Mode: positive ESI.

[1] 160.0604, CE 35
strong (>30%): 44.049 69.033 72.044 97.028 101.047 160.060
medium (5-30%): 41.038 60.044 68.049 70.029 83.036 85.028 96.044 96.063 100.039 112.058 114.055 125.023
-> Composition C6H10NO4+; not identified further. It comes off at 420 s.
Possible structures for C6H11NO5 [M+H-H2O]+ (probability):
  2-amino-2-(3,4,5-trihydroxyoxolan-2-yl)acetaldehyde, NC(C=O)C1OC(O)C(O)C1O (0.10)
  4-amino-3,5,6-trihydroxyoxane-2-carbaldehyde, NC1C(O)C(O)OC(C=O)C1O (0.08)
  5-amino-3,4,6-trihydroxyoxane-2-carbaldehyde, NC1C(O)OC(C=O)C(O)C1O (0.03)
  other (0.79)
Annotated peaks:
  160.060 precursor
  125.023 C6H5O3+
  114.055 C5H8NO2+
  100.039 C4H6NO2+
  97.028 C5H5O2+
  96.044 C5H6NO+
  85.028 C4H5O2+
  72.044 C3H6NO+
  70.029 C3H4NO+
  69.033 C4H5O+
  68.049 C4H6N+
  60.044 C2H6NO+
  44.049 C2H6N+
  41.038 C3H5+

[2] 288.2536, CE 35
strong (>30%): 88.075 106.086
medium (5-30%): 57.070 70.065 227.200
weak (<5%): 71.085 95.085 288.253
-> Putatively Lauryl diethanolamide (C16H33NO3, [M+H]+): OCCN(CCO)C(=O)CCCCCCCCCCC Chain isomers are possible. (Lipids and lipid-like molecules / Fatty Acyls). It comes off at 421 s.
Annotated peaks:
  288.253 precursor
  227.200 C14H27O2+
  106.086 C4H12NO2+
  95.085 C7H11+
  88.075 C4H10NO+
  71.085 C5H11+
  70.065 C4H8N+
  57.070 C4H9+

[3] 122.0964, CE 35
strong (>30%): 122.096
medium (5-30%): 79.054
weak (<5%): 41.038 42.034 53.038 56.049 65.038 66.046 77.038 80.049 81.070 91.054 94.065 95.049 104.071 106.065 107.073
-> Composition C8H12N+; not identified further. Likely class: Pyridines and derivatives. It comes off at 420 s.
Annotated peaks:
  122.096 precursor
  107.073 C7H9N+•
  106.065 C7H8N+
  94.065 C6H8N+
  91.054 C7H7+
  81.070 C6H9+
  79.054 C6H7+
  77.038 C6H5+
  65.038 C5H5+
  56.049 C3H6N+
  53.038 C4H5+
  42.034 C2H4N+
  41.038 C3H5+

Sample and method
Species: Homo sapiens
Acquired on: Thermo Orbitrap Fusion Lumos Tribrid
Material: CAR-T cells
Method: HILIC positive mode
Treatment: untreated control
Health: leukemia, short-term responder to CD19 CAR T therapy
This injection: outcome: Short term responders
Title: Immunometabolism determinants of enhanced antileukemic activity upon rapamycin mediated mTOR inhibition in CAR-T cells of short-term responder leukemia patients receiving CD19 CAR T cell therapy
